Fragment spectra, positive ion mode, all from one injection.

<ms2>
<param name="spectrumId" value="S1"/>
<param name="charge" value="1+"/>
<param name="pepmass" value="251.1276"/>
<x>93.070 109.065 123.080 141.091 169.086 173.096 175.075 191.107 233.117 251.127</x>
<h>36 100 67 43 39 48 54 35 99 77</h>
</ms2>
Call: Composition C14H19O4+; not identified further. (p = 1.00). RT 2.1 min.
Fragment ions: m/z 93.070 C7H9+ (loss of C7H10O4); m/z 109.065 C7H9O+ (loss of C7H10O3); m/z 141.091 C8H13O2+ (loss of C6H6O2); m/z 169.086 C9H13O3+ (loss of C5H6O); m/z 173.096 C12H13O+ (loss of C2H6O3); m/z 175.075 C11H11O2+ (loss of C3H8O2); m/z 191.107 C12H15O2+ (loss of C2H4O2); m/z 233.117 C14H17O3+ (loss of H2O); m/z 251.127 C14H19O4+ precursor

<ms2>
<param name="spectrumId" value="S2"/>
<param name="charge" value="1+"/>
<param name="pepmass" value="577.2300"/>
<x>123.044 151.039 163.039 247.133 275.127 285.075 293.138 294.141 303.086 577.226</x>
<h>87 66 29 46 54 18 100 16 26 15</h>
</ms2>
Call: Composition C29H37O12+; not identified further. (p = 0.94). RT 2.2 min.
Fragment ions: m/z 123.044 C7H7O2+; m/z 151.039 C8H7O3+; m/z 163.039 C9H7O3+; m/z 247.133 C15H19O3+; m/z 275.127 C16H19O4+; m/z 285.075 C16H13O5+; m/z 293.138 C16H21O5+; m/z 303.086 C16H15O6+; m/z 577.226 C29H37O12+ precursor

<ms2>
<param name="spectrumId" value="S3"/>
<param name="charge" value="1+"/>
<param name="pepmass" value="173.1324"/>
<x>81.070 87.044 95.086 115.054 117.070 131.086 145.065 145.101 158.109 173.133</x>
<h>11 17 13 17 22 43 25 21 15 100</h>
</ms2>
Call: Composition C13H17+; not identified further. (p = 0.99). RT 2.2 min.
Fragment ions: m/z 81.070 C6H9+ (loss of C7H8); m/z 95.086 C7H11+ (loss of C6H6); m/z 115.054 C9H7+ (loss of C4H10); m/z 117.070 C9H9+ (loss of C4H8); m/z 131.086 C10H11+ (loss of C3H6); m/z 145.101 C11H13+ (loss of C2H4); m/z 158.109 C12H14+•; m/z 173.133 C13H17+ precursor

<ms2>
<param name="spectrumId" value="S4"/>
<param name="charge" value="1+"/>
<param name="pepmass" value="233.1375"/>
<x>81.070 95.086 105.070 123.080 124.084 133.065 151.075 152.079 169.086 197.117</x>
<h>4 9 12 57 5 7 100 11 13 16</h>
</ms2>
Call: Ion C11H21O5+, likely [M+H]+ of C11H20O5; structure open. (p = 0.98). RT 2.2 min.
Fragment ions: m/z 81.070 C6H9+ (loss of C5H12O5); m/z 95.086 C7H11+ (loss of C4H10O5); m/z 105.070 C8H9+ (loss of C3H12O5); m/z 133.065 C9H9O+ (loss of C2H12O4); m/z 151.075 C9H11O2+ (loss of C2H10O3); m/z 169.086 C9H13O3+ (loss of C2H8O2); m/z 197.117 C11H17O3+ (loss of 2 H2O)

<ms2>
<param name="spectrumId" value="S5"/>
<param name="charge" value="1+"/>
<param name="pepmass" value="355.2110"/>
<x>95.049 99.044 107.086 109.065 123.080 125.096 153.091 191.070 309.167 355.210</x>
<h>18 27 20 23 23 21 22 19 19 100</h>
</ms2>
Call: Tentative composition C19H31O6+. This ion alone may not settle the call. (p = 0.76). RT 2.2 min.
Fragment ions: m/z 95.049 C6H7O+; m/z 99.044 C5H7O2+; m/z 107.086 C8H11+; m/z 109.065 C7H9O+; m/z 153.091 C9H13O2+; m/z 191.070 C11H11O3+ (loss of C8H20O3); m/z 355.210 C19H31O6+ precursor

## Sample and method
Organism or sample type: Homo sapiens
Instrument: Q Exactive
Extract: ethanol-water (9:1)
Material: oral cavity swab
Time: day 5
Method: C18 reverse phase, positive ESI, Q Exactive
Keywords: SEED, untargeted metabolomics, fecal
